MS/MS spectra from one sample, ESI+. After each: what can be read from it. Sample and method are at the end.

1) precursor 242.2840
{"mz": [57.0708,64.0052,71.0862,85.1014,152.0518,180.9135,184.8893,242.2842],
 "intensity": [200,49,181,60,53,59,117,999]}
Ion formula C16H36N+; adduct and structure open. Class: Organonitrogen compounds. (p = 1.00). It comes off at 5.8 min.
Annotated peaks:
- 57.0708: C4H9+
- 71.0862: C5H11+
- 85.1014: C6H13+
- 242.2842: precursor

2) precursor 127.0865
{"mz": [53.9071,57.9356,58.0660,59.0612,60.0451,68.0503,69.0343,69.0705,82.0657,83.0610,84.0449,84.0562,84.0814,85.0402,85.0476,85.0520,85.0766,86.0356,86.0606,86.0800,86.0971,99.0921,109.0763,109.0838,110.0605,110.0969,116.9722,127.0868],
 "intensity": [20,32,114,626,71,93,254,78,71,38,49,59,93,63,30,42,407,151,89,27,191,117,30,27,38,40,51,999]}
Ion C6H11N2O+, likely [M+H]+ of C6H10N2O; structure open. (p = 0.91). It comes off at 5.8 min.
Structure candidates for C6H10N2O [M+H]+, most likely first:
- 2,4-dimethyl-4,5-dihydro-1H-pyrimidin-6-one, CC1=NC(C)CC(=O)N1: 0.13
- 2-methyl-1,4,5,6-tetrahydro-1,3-diazepin-7-one, CC1=NCCCC(=O)N1: 0.06
- none of these: 0.81
Annotated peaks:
- 58.0660: C3H8N+ (C3H3NO lost)
- 59.0612: C2H7N2+ (C4H4O lost)
- 60.0451: C2H6NO+ (C4H5N lost)
- 68.0503: C4H6N+ (C2H5NO lost)
- 69.0343: C4H5O+ (C2H6N2 lost)
- 69.0705: C5H9+ (CH2N2O lost)
- 82.0657: C5H8N+ (CH3NO lost)
- 83.0610: C4H7N2+ (C2H4O lost)
- 84.0449: C4H6NO+ (C2H5N lost)
- 84.0814: C5H10N+ (HNCO lost)
- 85.0402: C3H5N2O+ (C3H6 lost)
- 85.0766: C4H9N2+ (C2H2O lost)
- 86.0606: C4H8NO+ (C2H3N lost)
- 99.0921: C5H11N2+ (CO lost)
- 109.0763: C6H9N2+ (H2O lost)
- 110.0605: C6H8NO+ (NH3 lost)
- 127.0868: precursor

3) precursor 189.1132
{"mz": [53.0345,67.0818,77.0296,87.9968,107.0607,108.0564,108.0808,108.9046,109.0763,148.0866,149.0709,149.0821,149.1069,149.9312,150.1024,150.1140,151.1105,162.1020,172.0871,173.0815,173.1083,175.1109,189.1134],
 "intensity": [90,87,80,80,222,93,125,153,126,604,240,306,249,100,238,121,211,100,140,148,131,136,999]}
Tentative composition C10H13N4+. (p = 0.86). It comes off at 5.8 min.
Annotated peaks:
- 107.0607: C6H7N2+ (C4H6N2 lost)
- 108.0564: C5H6N3+ (C5H7N lost)
- 108.0808: C7H10N+ (C3H3N3 lost)
- 109.0763: C6H9N2+ (C4H4N2 lost)
- 148.0866: C8H10N3+ (C2H3N lost)
- 149.0821: C7H9N4+ (C3H4 lost)
- 149.1069: C9H13N2+ (CN2 lost)
- 150.1024: C8H12N3+ (C2HN lost)
- 162.1020: C9H12N3+ (HCN lost)
- 172.0871: C10H10N3+ (NH3 lost)
- 189.1134: precursor

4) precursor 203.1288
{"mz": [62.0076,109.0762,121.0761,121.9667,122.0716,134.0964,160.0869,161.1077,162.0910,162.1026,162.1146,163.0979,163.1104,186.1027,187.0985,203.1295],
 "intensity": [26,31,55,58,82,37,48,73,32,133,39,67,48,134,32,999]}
Ion formula C11H15N4+; adduct and structure open. (p = 0.90). It comes off at 5.8 min.
Annotated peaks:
- 109.0762: C6H9N2+ (C5H6N2 lost)
- 121.0761: C7H9N2+ (C4H6N2 lost)
- 122.0716: C6H8N3+ (C5H7N lost)
- 134.0964: C9H12N+ (C2H3N3 lost)
- 160.0869: C9H10N3+ (C2H5N lost)
- 161.1077: C10H13N2+ (CH2N2 lost)
- 162.0910: C8H10N4+•
- 162.1026: C9H12N3+ (C2H3N lost)
- 162.1146: C10H14N2+•
- 163.0979: C8H11N4+ (C3H4 lost)
- 163.1104: C9H13N3+•
- 186.1027: C11H12N3+ (NH3 lost)
- 187.0985: C10H11N4+ (CH4 lost)
- 203.1295: precursor

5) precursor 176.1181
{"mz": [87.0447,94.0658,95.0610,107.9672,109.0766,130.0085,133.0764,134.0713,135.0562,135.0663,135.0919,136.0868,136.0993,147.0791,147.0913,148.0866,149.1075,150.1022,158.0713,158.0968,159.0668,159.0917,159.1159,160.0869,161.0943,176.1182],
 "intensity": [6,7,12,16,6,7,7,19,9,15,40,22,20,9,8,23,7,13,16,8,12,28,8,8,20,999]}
Ion formula C10H14N3+; adduct and structure open. (p = 0.99). It comes off at 5.9 min.
Annotated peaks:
- 94.0658: C6H8N+ (C4H6N2 lost)
- 95.0610: C5H7N2+ (C5H7N lost)
- 109.0766: C6H9N2+ (C4H5N lost)
- 133.0764: C8H9N2+ (C2H5N lost)
- 134.0713: C7H8N3+ (C3H6 lost)
- 135.0919: C8H11N2+ (C2H3N lost)
- 136.0868: C7H10N3+ (C3H4 lost)
- 136.0993: C8H12N2+•
- 147.0791: C8H9N3+•
- 147.0913: C9H11N2+ (CH3N lost)
- 148.0866: C8H10N3+ (C2H4 lost)
- 149.1075: C9H13N2+ (HCN lost)
- 150.1022: C8H12N3+ (C2H2 lost)
- 159.0917: C10H11N2+ (NH3 lost)
- 160.0869: C9H10N3+ (CH4 lost)
- 161.0943: C9H11N3+•
- 176.1182: precursor

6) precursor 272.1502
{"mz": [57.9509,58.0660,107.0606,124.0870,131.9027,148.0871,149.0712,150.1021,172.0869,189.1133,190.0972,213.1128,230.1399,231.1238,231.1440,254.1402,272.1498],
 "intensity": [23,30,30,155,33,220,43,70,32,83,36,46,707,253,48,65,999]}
Ion formula C14H18N5O+; adduct and structure open. Another ion of the same compound would help confirm this. (p = 0.96). It comes off at 5.9 min.
Annotated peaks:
- 58.0660: C3H8N+
- 107.0606: C6H7N2+
- 124.0870: C6H10N3+
- 148.0871: C8H10N3+
- 149.0712: C8H9N2O+
- 150.1021: C8H12N3+
- 172.0869: C10H10N3+
- 189.1133: C10H13N4+ (C4H5NO lost)
- 190.0972: C10H12N3O+ (C4H6N2 lost)
- 230.1399: C12H16N5+ (C2H2O lost)
- 231.1238: C12H15N4O+ (C2H3N lost)
- 254.1402: C14H16N5+ (H2O lost)
- 272.1498: precursor

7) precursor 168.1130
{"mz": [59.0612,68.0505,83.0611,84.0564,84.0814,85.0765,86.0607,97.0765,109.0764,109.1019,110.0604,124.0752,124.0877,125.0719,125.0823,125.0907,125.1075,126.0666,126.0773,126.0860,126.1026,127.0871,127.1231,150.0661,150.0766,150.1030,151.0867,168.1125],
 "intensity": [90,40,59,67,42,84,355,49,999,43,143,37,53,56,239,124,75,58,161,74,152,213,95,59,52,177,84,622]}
Ion C8H14N3O+, likely [M+H]+ of C8H13N3O; structure open. (p = 0.84). It comes off at 5.9 min.
Annotated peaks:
- 59.0612: C2H7N2+
- 68.0505: C4H6N+
- 83.0611: C4H7N2+ (C4H7NO lost)
- 84.0564: C3H6N3+ (C5H8O lost)
- 84.0814: C5H10N+ (C3H4N2O lost)
- 85.0765: C4H9N2+ (C4H5NO lost)
- 86.0607: C4H8NO+ (C4H6N2 lost)
- 97.0765: C5H9N2+ (C3H5NO lost)
- 109.0764: C6H9N2+ (C2H5NO lost)
- 110.0604: C6H8NO+ (C2H6N2 lost)
- 124.0877: C6H10N3+ (C2H4O lost)
- 125.0719: C6H9N2O+ (C2H5N lost)
- 125.1075: C7H13N2+ (HNCO lost)
- 126.0666: C5H8N3O+ (C3H6 lost)
- 126.1026: C6H12N3+ (C2H2O lost)
- 127.0871: C6H11N2O+ (C2H3N lost)
- 150.1030: C8H12N3+ (H2O lost)
- 151.0867: C8H11N2O+ (NH3 lost)
- 168.1125: precursor

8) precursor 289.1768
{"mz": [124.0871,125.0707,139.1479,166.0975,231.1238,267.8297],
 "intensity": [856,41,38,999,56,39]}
Ion C14H21N6O+, likely [M+H]+ of C14H20N6O; structure open. (p = 0.94). It comes off at 5.9 min.
Annotated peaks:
- 124.0871: C6H10N3+
- 125.0707: C6H9N2O+
- 166.0975: C8H12N3O+
- 231.1238: C12H15N4O+ (C2H6N2 lost)

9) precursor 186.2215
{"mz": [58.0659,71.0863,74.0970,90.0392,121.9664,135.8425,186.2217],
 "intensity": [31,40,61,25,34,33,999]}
Ion formula C12H28N+; adduct and structure open. Class: Organonitrogen compounds. (p = 1.00). It comes off at 5.9 min.
Annotated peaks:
- 58.0659: C3H8N+
- 71.0863: C5H11+
- 74.0970: C4H12N+
- 186.2217: precursor

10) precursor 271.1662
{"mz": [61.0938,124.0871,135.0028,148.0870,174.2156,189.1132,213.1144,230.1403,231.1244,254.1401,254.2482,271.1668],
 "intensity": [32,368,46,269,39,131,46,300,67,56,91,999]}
Ion formula C14H19N6+; adduct and structure open. Another ion of the same compound would help confirm this. (p = 0.95). It comes off at 5.9 min.
Annotated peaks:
- 124.0871: C6H10N3+
- 148.0870: C8H10N3+
- 189.1132: C10H13N4+ (C4H6N2 lost)
- 213.1144: C12H13N4+ (C2H6N2 lost)
- 230.1403: C12H16N5+ (C2H3N lost)
- 254.1401: C14H16N5+ (NH3 lost)
- 271.1668: precursor

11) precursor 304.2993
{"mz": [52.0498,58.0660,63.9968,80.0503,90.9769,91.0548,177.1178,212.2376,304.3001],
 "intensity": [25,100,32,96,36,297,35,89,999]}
Benzododecinium, CCCCCCCCCCCC[N+](C)(C)Cc1ccccc1 or a close isomer (C21H38N, [M]+). Class: Benzene and substituted derivatives. (p = 0.92). It comes off at 5.9 min.
Structure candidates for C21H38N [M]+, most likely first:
- Benzododecinium, CCCCCCCCCCCC[N+](C)(C)Cc1ccccc1: 0.47
- none of these: 0.53
Annotated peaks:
- 58.0660: C3H8N+
- 80.0503: C5H6N+
- 91.0548: C7H7+
- 212.2376: C14H30N+ (C7H8 lost)
- 304.3001: precursor

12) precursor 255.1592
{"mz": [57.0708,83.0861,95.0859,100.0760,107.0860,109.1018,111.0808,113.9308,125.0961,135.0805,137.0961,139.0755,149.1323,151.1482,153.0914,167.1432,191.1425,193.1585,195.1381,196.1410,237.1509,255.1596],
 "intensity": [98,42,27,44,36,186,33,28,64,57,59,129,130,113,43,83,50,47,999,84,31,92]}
Ion formula C14H23O4+; adduct and structure open. (p = 0.99). It comes off at 10.3 min.
Annotated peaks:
- 57.0708: C4H9+
- 83.0861: C6H11+
- 109.1018: C8H13+
- 125.0961: C8H13O+
- 135.0805: C9H11O+
- 137.0961: C9H13O+
- 139.0755: C8H11O2+
- 149.1323: C11H17+
- 151.1482: C11H19+
- 153.0914: C9H13O2+
- 167.1432: C11H19O+ (C3H4O3 lost)
- 191.1425: C13H19O+ (CH2O2 + H2O lost)
- 193.1585: C13H21O+ (CH2O3 lost)
- 195.1381: C12H19O2+ (C2H4O2 lost)
- 255.1596: precursor

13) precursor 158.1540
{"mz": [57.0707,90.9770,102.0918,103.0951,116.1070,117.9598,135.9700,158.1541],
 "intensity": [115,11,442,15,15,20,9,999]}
Ion C9H20NO+, likely [M+H]+ of C9H19NO; structure open. (p = 0.98). It comes off at 10.3 min.
Annotated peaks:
- 57.0707: C4H9+
- 102.0918: C5H12NO+ (C4H8 lost)
- 158.1541: precursor

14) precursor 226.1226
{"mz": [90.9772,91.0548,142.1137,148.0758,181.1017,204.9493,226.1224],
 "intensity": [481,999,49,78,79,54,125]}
Ion formula C15H16NO+; adduct and structure open. (p = 1.00). It comes off at 10.4 min.
Annotated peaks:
- 91.0548: C7H7+
- 148.0758: C9H10NO+ (C6H6 lost)
- 181.1017: C14H13+ (CH3NO lost)
- 226.1224: precursor

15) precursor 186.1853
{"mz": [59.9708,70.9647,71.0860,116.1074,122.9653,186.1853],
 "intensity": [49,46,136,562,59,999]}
Ion C11H24NO+, likely [M+H]+ of C11H23NO; structure open. (p = 0.91). It comes off at 10.5 min.
Annotated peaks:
- 71.0860: C5H11+
- 116.1074: C6H14NO+ (C5H10 lost)
- 186.1853: precursor

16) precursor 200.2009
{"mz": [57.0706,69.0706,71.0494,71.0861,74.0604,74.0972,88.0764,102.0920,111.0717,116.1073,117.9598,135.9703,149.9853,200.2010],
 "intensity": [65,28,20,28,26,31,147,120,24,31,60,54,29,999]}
Ion C12H26NO+, likely [M+H]+ of C12H25NO; structure open. Class: Fatty Acyls. (p = 0.96). It comes off at 10.5 min.
Structure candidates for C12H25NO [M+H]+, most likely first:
- Dodecanamide, CCCCCCCCCCCC(N)=O: 0.20
- N,N-Dimethyldecanamide, CCCCCCCCCC(=O)N(C)C: 0.06
- none of these: 0.74
Annotated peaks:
- 57.0706: C4H9+
- 69.0706: C5H9+
- 71.0494: C4H7O+
- 71.0861: C5H11+
- 74.0604: C3H8NO+
- 74.0972: C4H12N+
- 88.0764: C4H10NO+
- 102.0920: C5H12NO+ (C7H14 lost)
- 116.1073: C6H14NO+ (C6H12 lost)
- 200.2010: precursor

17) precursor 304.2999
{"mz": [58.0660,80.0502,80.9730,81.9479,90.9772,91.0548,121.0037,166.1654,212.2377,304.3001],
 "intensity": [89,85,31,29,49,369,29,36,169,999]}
Benzododecinium, CCCCCCCCCCCC[N+](C)(C)Cc1ccccc1 or a close isomer (C21H38N, [M]+). Class: Benzene and substituted derivatives. (p = 0.92). It comes off at 10.5 min.
Structure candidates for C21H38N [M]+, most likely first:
- Benzododecinium, CCCCCCCCCCCC[N+](C)(C)Cc1ccccc1: 0.47
- none of these: 0.53
Annotated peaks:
- 58.0660: C3H8N+
- 80.0502: C5H6N+
- 91.0548: C7H7+
- 212.2377: C14H30N+ (C7H8 lost)
- 304.3001: precursor

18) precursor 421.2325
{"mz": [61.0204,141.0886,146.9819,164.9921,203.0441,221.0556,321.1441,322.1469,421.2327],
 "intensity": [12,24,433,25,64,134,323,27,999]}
Ion C18H39NaO7P+, likely [M+Na]+ of C18H39O7P; structure open. (p = 1.00). It comes off at 10.6 min.
Annotated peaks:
- 141.0886: C6H14NaO2+
- 146.9819: C2H5NaO4P+
- 164.9921: C2H7NaO5P+
- 203.0441: C6H13NaO4P+
- 221.0556: C6H15NaO5P+
- 321.1441: C12H27NaO6P+
- 421.2327: precursor

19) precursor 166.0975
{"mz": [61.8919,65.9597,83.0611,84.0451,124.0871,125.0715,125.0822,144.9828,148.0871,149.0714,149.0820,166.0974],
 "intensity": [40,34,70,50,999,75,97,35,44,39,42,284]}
Ion formula C8H12N3O+; adduct and structure open. (p = 0.99). It comes off at 13.7 min.
Annotated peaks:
- 83.0611: C4H7N2+ (C4H5NO lost)
- 84.0451: C4H6NO+ (C4H6N2 lost)
- 124.0871: C6H10N3+ (C2H2O lost)
- 125.0715: C6H9N2O+ (C2H3N lost)
- 148.0871: C8H10N3+ (H2O lost)
- 166.0974: precursor

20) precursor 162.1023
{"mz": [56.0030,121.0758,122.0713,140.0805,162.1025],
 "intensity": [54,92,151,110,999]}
Ion formula C9H12N3+; adduct and structure open. (p = 0.96). It comes off at 13.7 min.
Annotated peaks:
- 121.0758: C7H9N2+ (C2H3N lost)
- 122.0713: C6H8N3+ (C3H4 lost)
- 162.1025: precursor

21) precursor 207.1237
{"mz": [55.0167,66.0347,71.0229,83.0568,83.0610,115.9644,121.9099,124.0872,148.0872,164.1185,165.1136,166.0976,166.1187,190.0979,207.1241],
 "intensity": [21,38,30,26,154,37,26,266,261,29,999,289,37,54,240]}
Ion C10H15N4O+, likely [M+H]+ of C10H14N4O; structure open. (p = 0.79). It comes off at 13.8 min.
Annotated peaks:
- 83.0610: C4H7N2+
- 124.0872: C6H10N3+ (C4H5NO lost)
- 148.0872: C8H10N3+ (C2H5NO lost)
- 165.1136: C8H13N4+ (C2H2O lost)
- 166.0976: C8H12N3O+ (C2H3N lost)
- 190.0979: C10H12N3O+ (NH3 lost)
- 207.1241: precursor

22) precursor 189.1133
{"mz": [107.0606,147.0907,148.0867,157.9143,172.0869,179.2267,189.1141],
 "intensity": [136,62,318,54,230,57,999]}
Ion formula C10H13N4+; adduct and structure open. (p = 0.99). It comes off at 13.8 min.
Annotated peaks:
- 107.0606: C6H7N2+ (C4H6N2 lost)
- 148.0867: C8H10N3+ (C2H3N lost)
- 172.0869: C10H10N3+ (NH3 lost)
- 189.1141: precursor

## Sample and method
Source given for the study: Rattus norvegicus
Acquired on: Q Exactive
Method: wash method
Project: ONR Primary - Stool and Plasma
